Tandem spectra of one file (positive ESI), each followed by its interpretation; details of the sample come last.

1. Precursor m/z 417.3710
67.0550 <8> C5H7+
69.0706 <8> C5H9+
81.0706 <15> C6H9+
83.0859 <9> C6H11+
93.0706 <7> C7H9+
95.0860 <31> C7H11+
105.0703 <15> C8H9+
107.0861 <7> C8H11+
109.1017 <7> C8H13+
119.0859 <15> C9H11+
120.0892 <7>
133.1016 <8> C10H13+
135.1170 <8> C10H15+
159.1163 <45> C12H15+
161.1329 <14> C12H17+
173.1329 <8> C13H17+
201.1641 <7> C15H21+
213.1638 <17> C16H21+
367.3356 <44> C27H43+ loss of CH6O2
385.3477 <30> C27H45O+ loss of CH4O
399.3611 <30> C28H47O+ loss of H2O
417.3723 <100> precursor
-> Best ion formula, uncertain: C28H49O2+. (p = 0.54). RT = 7.0 min.
Candidates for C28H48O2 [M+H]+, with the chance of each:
  0.10 COC1CCC2(C)C3CCC4(C)C(C(C)CCCC(C)C)CCC4C3CC3OC32C1
  0.04 COC1CCC2(C)C(=CCC3C2CCC2(C)C(C(C)CCCC(C)C)CCC32)C1O
  0.03 COCC12CCC(O)CC1=CCC1C2CCC2(C)C(C(C)CCCC(C)C)CCC12
  0.83 other

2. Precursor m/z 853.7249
67.0550 <7> C5H7+
69.0705 <9> C5H9+
71.0862 <7> C5H11+
74.0972 <11>
81.0705 <11> C6H9+
83.0862 <9> C6H11+
85.1018 <4> C6H13+
93.0705 <3> C7H9+
95.0860 <14> C7H11+
97.1016 <5> C7H13+
109.1015 <6> C8H13+
121.1013 <7> C9H13+
135.1171 <4> C10H15+
549.4901 <5>
571.4734 <3>
575.5056 <4>
577.5192 <3>
578.5203 <3>
579.5248 <3>
597.4880 <4> C37H66NaO4+
599.5028 <3>
853.7250 <100> precursor
-> Best ion formula, uncertain: C53H98NaO6+. RT = 13.0 min

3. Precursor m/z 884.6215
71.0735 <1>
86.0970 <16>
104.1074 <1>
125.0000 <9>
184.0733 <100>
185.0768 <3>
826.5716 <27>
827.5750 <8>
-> No confident match or formula. RT = 7.0 min

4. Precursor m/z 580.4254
57.0707 <13> C4H9+
60.0452 <6> C2H6NO+
67.0549 <9> C5H7+
69.0706 <9> C5H9+
71.0862 <12> C5H11+
78.0112 <46>
81.0705 <11> C6H9+
83.0862 <7> C6H11+
85.1017 <8> C6H13+
95.0860 <14> C7H11+
108.0214 <30>
109.1016 <6> C8H13+
120.0213 <7>
298.2296 <7>
316.2402 <25>
334.2060 <7>
352.2167 <52> C16H36NO3P2+
370.2273 <59> C16H38NO4P2+
371.2302 <7>
562.4150 <100> C30H62NO4P2+ loss of H2O
563.4181 <22>
580.4257 <65> precursor
-> Precursor ion composition C30H64NO5P2+; no structure assigned. RT = 7.9 min

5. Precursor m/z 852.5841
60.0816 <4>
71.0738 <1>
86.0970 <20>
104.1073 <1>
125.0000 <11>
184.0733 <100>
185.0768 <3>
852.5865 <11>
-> No confident match or formula. RT = 7.4 min

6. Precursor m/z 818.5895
57.0707 <10> C4H9+
67.0550 <9> C5H7+
69.0706 <11> C5H9+
71.0862 <10> C5H11+
79.0549 <2>
81.0704 <14> C6H9+
83.0862 <9> C6H11+
85.1017 <6> C6H13+
86.0970 <25>
93.0704 <5> C7H9+
95.0860 <18> C7H11+
97.1016 <9> C7H13+
109.1014 <9> C8H13+
121.1014 <5> C9H13+
125.0001 <11>
135.1170 <4> C10H15+
184.0733 <100>
185.0767 <10>
186.0775 <4>
352.2849 <4>
633.5811 <55> C41H77O4+
634.5861 <16>
-> [M+H]+ of PS 38:1, C44H84NO10P (rule-based lipid annotation). RT = 10.4 min

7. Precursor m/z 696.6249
59.0612 <10>
69.0706 <5> C5H9+
81.0705 <13> C6H9+
83.0862 <5> C6H11+
93.0705 <5> C7H9+
95.0861 <13> C7H11+
105.0705 <9> C8H9+
107.0859 <5> C8H11+
109.1017 <9> C8H13+
119.0859 <5> C9H11+
133.1007 <7> C10H13+
147.1168 <8> C11H15+
159.1166 <21> C12H15+
161.1325 <9> C12H17+
173.1329 <5> C13H17+
327.2286 <11>
367.3357 <36> C27H43+
368.3407 <7>
399.3617 <100> C28H47O+
400.3658 <19>
647.5769 <10> C45H75O2+ loss of CH7NO
679.6058 <7> C46H79O3+ loss of NH3
-> C46H82NO3+; most likely C46H78O3 as [M+NH4]+. No structure assigned. Likely class: Steroids and steroid derivatives. (p = 0.92). RT = 13.0 min

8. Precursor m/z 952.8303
67.0549 <80> C5H7+
69.0706 <40> C5H9+
71.0862 <44> C5H11+
79.0548 <39> C6H7+
81.0705 <100> C6H9+
83.0861 <41> C6H11+
85.1017 <31> C6H13+
91.0547 <57> C7H7+
93.0704 <48> C7H9+
95.0860 <100> C7H11+
97.1016 <33> C7H13+
105.0703 <40> C8H9+
109.1015 <56> C8H13+
119.0856 <33> C9H11+
121.1014 <33> C9H13+
133.1013 <31> C10H13+
631.5655 <69> C41H75O4+
650.4571 <29>
651.5505 <31>
653.5530 <31> C43H73O4+
678.4896 <36>
679.4759 <35>
-> Best ion formula, uncertain: C61H110NO6+. RT = 13.2 min

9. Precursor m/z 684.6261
69.0705 <9> C5H9+
81.0704 <20> C6H9+
83.0860 <10> C6H11+
95.0859 <23> C7H11+
105.0702 <19> C8H9+
107.0858 <9> C8H11+
109.1014 <13> C8H13+
119.0857 <8> C9H11+
121.1013 <8> C9H13+
131.0856 <8> C10H11+
133.1012 <17> C10H13+
135.1168 <8> C10H15+
145.1011 <14> C11H13+
147.1167 <12> C11H15+
159.1167 <39> C12H15+
161.1323 <10> C12H17+
173.1323 <11> C13H17+
201.1635 <8> C15H21+
213.1635 <11> C16H21+
367.3354 <100> C27H43+
368.3387 <16>
385.3459 <44> C27H45O+
-> C45H82NO3+; most likely C45H78O3 as [M+NH4]+. No structure assigned. (p = 0.97). RT = 12.5 min.
Candidates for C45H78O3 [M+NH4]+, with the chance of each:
  0.05 CCCCCCCCC=CCCCCCCCC(=O)OC1C=C2CC(O)CCC2(C)C2CCC3(C)C(C(C)CCCC(C)C)CCC3C12
  0.04 CCCCCCCCC=CCCCCCCCC(=O)OC1CC(O)CC2=CCC3C4CCC(C(C)CCCC(C)C)C4(C)CCC3C21C
  0.04 CCCCCCCCC=CCCCCCCCC(=O)OC1CCC2(C)C(=CC(O)C3C2CCC2(C)C(C(C)CCCC(C)C)CCC32)C1
  0.87 other

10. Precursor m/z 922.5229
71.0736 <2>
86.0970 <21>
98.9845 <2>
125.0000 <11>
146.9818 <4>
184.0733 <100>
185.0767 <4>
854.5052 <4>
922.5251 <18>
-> No confident match or formula. RT = 7.9 min

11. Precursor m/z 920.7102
67.0549 <45> C5H7+
69.0706 <22> C5H9+
79.0548 <28> C6H7+
81.0705 <67> C6H9+
83.0862 <20> C6H11+
86.0970 <23> C5H12N+
91.0547 <14> C7H7+
93.0704 <40> C7H9+
95.0860 <53> C7H11+
105.0703 <13> C8H9+
107.0859 <23> C8H11+
109.1016 <25> C8H13+
119.0857 <14> C9H11+
121.1014 <29> C9H13+
135.1169 <19> C10H15+
184.0733 <100>
311.2576 <13> C19H35O3+
571.4743 <22> C37H63O4+
573.4885 <17> C37H65O4+
623.4424 <18> C36H64O6P+
625.4581 <25> C36H66O6P+
649.4601 <23> C38H66O6P+
-> [M+H]+ of PC 46:5, C54H98NO8P (rule-based lipid annotation). Only the total of carbons and double bonds is known. RT = 11.3 min

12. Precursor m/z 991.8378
69.0706 <7> C5H9+
71.0862 <4> C5H11+
74.0970 <4> C4H12N+
81.0705 <19> C6H9+
83.0860 <4> C6H11+
86.0969 <4> C5H12N+
88.1126 <100> C5H14N+
89.1159 <3>
91.0549 <4> C7H7+
91.9359 <6>
93.0705 <4> C7H9+
95.0859 <20> C7H11+
97.1016 <3>
107.0859 <8> C8H11+
109.1017 <4> C8H13+
121.1015 <3>
123.1170 <4> C9H15+
184.0738 <7>
605.5475 <4> C34H73N2O6+
607.5673 <7> C39H75O4+
689.4680 <7>
690.4658 <3>
-> Ion formula C63H111N2O6+; adduct and structure open. This ion alone may not settle the call. (p = 0.93). RT = 12.9 min

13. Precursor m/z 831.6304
64.9312 <3>
67.0550 <8> C5H7+
69.0705 <4> C5H9+
71.0735 <15>
71.0861 <3>
81.0706 <4> C6H9+
86.0970 <94> C5H12N+
91.9290 <4>
97.1014 <4>
109.1015 <4> C8H13+
124.9999 <14>
146.9818 <74> C2H5NaO4P+
184.0734 <100>
253.9769 <4>
648.5684 <69>
649.5010 <14> C39H70O5P+
649.5819 <6>
772.5645 <30> C44H80NNaO6P+ loss of C3H9N
773.5204 <7>
784.5361 <5>
809.3908 <5>
831.6378 <82> precursor
-> Ion formula C47H89N2NaO6P+; adduct and structure open. (p = 0.99). RT = 9.0 min

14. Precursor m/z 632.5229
55.0551 <4>
67.0549 <14> C5H7+
69.0705 <8> C5H9+
79.0549 <7> C6H7+
81.0705 <19> C6H9+
83.0861 <7> C6H11+
88.1126 <100>
89.1158 <7>
91.0546 <5> C7H7+
93.0703 <9> C7H9+
95.0860 <14> C7H11+
97.1016 <5> C7H13+
107.0859 <7> C8H11+
109.1015 <9> C8H13+
120.0215 <4>
121.1016 <7> C9H13+
243.2100 <5> C18H27+
261.2217 <4> C18H29O+
335.2578 <14> C21H35O3+
337.2733 <35> C21H37O3+
338.2770 <6>
597.4852 <6>
-> Ion formula C39H70NO5+; adduct and structure open. (p = 0.99). RT = 8.4 min

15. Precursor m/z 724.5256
59.0612 <14>
67.0549 <26> C5H7+
69.0706 <17> C5H9+
79.0549 <24> C6H7+
81.0705 <22> C6H9+
88.1126 <34> C5H14N+
91.0547 <24> C7H7+
93.0704 <23> C7H9+
95.0861 <24> C7H11+
105.0703 <13> C8H9+
107.0862 <10> C8H11+
119.0858 <17> C9H11+
121.1019 <8> C9H13+
129.0550 <10> C6H9O3+
131.0864 <7> C10H11+
133.1011 <13> C10H13+
203.1801 <7> C15H23+
266.2836 <14> C18H36N+
361.2735 <100> C23H37O3+
362.2762 <14>
364.2608 <52> C18H39NO4P+
583.5071 <15> C39H67O3+
-> Ion formula C41H75NO7P+; adduct and structure open. (p = 1.00). RT = 8.4 min

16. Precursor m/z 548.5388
56.0501 <2>
59.0608 <2>
67.0546 <2>
79.0545 <3>
81.0705 <3>
82.0657 <11> C5H8N+
83.0857 <2>
85.1015 <2>
88.1126 <17> C5H14N+
93.0700 <2>
95.0859 <4>
96.0810 <3>
102.1281 <28> C6H16N+
121.1012 <2>
236.2372 <12> C16H30N+
252.2684 <10> C17H34N+
264.2682 <100> C18H34N+
265.2714 <10>
282.2793 <11> C18H36NO+
284.2953 <2>
530.5307 <3>
548.5403 <22> precursor
-> Ion formula C36H70NO2+; adduct and structure open. (p = 1.00). RT = 10.5 min

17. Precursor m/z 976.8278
69.0706 <31> C5H9+
71.0862 <37> C5H11+
79.0549 <59> C6H7+
81.0704 <100> C6H9+
83.0861 <35> C6H11+
91.0547 <91> C7H7+
93.0703 <55> C7H9+
95.0860 <96> C7H11+
105.0703 <70> C8H9+
107.0859 <39> C8H11+
109.1015 <41> C8H13+
117.0701 <31> C9H9+
119.0857 <60> C9H11+
121.1013 <38> C9H13+
131.0856 <39> C10H11+
133.1013 <42> C10H13+
203.1791 <47> C15H23+
627.5342 <32> C41H71O4+
631.5673 <50> C41H75O4+
655.5668 <67> C43H75O4+
675.5423 <33> C41H73NO6+•
939.7987 <32>
-> Ion formula C63H110NO6+; adduct and structure open. Likely class: Glycerolipids. (p = 0.99). RT = 13.1 min

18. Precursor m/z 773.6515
57.0706 <12> C4H9+
59.0611 <100> C2H7N2+
67.0549 <22> C5H7+
69.0705 <23> C5H9+
79.0547 <14> C6H7+
81.0704 <27> C6H9+
83.0861 <18> C6H11+
93.0703 <19> C7H9+
95.0859 <24> C7H11+
97.1017 <13> C7H13+
107.0857 <12> C8H11+
109.1015 <15> C8H13+
121.1012 <14> C9H13+
264.2681 <81> C18H34N+
279.2310 <11> C18H31O2+
367.3349 <14>
369.3510 <14> C27H45+
392.3889 <30> C26H50NO+
614.6219 <48> C42H80NO+
615.6249 <15>
632.6331 <91> C42H82NO2+
633.6375 <29>
-> Ion formula C44H90N2O6P+; adduct and structure open. Likely class: Organic phosphoric acids and derivatives. (p = 0.99). RT = 11.4 min

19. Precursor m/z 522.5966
57.0707 <7> C4H9+
59.0613 <13>
71.0861 <7> C5H11+
74.0971 <21> C4H12N+
81.0705 <2>
85.1017 <3> C6H13+
88.1125 <11> C5H14N+
147.0752 <2>
148.0380 <2>
252.9327 <2>
522.5970 <100> precursor
-> Ion formula C36H76N+; adduct and structure open. Likely class: Organonitrogen compounds. (p = 0.99). RT = 10.6 min

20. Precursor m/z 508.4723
57.0708 <2>
67.0548 <1>
69.0706 <2>
71.0863 <2>
81.0704 <1>
83.0864 <2>
95.0858 <1>
98.0605 <5> C5H8NO+
109.1015 <1>
262.2527 <2>
280.2632 <100> C18H34NO+
281.2660 <10>
298.2741 <4>
490.4616 <16> C32H60NO2+ loss of H2O
491.4693 <3>
508.4753 <1> precursor
-> Ion formula C32H62NO3+; adduct and structure open. (p = 1.00). RT = 7.2 min

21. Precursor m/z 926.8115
67.0549 <81> C5H7+
69.0705 <44> C5H9+
71.0862 <39> C5H11+
79.0548 <46> C6H7+
81.0705 <97> C6H9+
83.0860 <42> C6H11+
91.0547 <39> C7H7+
93.0704 <49> C7H9+
95.0860 <100> C7H11+
97.1016 <28> C7H13+
105.0702 <31> C8H9+
107.0860 <28> C8H11+
109.1015 <39> C8H13+
119.0856 <25> C9H11+
121.1014 <35> C9H13+
315.2680 <26> C22H35O+
577.5190 <68> C37H69O4+
603.5350 <39> C39H71O4+
625.5190 <25> C41H69O4+
627.5336 <57> C41H71O4+
629.5486 <33> C41H73O4+
653.5500 <47> C43H73O4+
-> Ion formula C59H108NO6+; adduct and structure open. (p = 1.00). RT = 13.1 min

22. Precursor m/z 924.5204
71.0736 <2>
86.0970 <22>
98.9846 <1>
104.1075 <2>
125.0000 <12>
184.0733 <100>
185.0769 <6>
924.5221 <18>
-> Unassigned. RT = 7.7 min

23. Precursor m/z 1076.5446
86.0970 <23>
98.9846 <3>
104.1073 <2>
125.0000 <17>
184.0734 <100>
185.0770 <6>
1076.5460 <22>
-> Unassigned. RT = 6.7 min

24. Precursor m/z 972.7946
69.0705 <42> C5H9+
71.0861 <26> C5H11+
74.0970 <69>
79.0548 <56> C6H7+
81.0704 <95> C6H9+
83.0861 <39> C6H11+
91.0546 <82> C7H7+
93.0703 <65> C7H9+
95.0859 <100> C7H11+
105.0701 <47> C8H9+
107.0857 <30> C8H11+
109.1014 <35> C8H13+
117.0701 <31> C9H9+
119.0857 <46> C9H11+
121.1012 <43> C9H13+
131.0854 <37> C10H11+
133.1014 <32> C10H13+
135.1168 <24> C10H15+
623.5015 <28> C41H67O4+
625.5173 <40> C41H69O4+
627.5338 <69> C41H71O4+
937.7780 <22>
-> Ion formula C63H106NO6+; adduct and structure open. Likely class: Glycerolipids. (p = 1.00). RT = 12.7 min

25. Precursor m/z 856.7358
67.0549 <29> C5H7+
69.0706 <12> C5H9+
71.0863 <7> C5H11+
74.0970 <100>
79.0548 <13> C6H7+
81.0704 <31> C6H9+
83.0861 <9> C6H11+
91.0545 <7> C7H7+
93.0703 <18> C7H9+
95.0859 <29> C7H11+
105.0701 <5> C8H9+
107.0858 <10> C8H11+
109.1014 <12> C8H13+
121.1012 <11> C9H13+
123.1169 <6> C9H15+
133.1010 <5> C10H13+
135.1172 <6> C10H15+
337.2739 <6> C21H37O3+
559.4719 <18> C36H63O4+
561.4863 <16> C36H65O4+
597.4874 <9> C39H65O4+
599.5027 <17> C39H67O4+
-> Ion formula C54H98NO6+; adduct and structure open. Likely class: Glycerolipids. (p = 0.97). RT = 12.4 min

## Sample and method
Species: Homo sapiens
Preparation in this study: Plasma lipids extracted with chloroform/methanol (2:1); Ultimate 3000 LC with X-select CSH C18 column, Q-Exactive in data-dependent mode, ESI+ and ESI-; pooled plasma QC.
Extract: chloroform/methanol (2:1)
Material: plasma
Dataset: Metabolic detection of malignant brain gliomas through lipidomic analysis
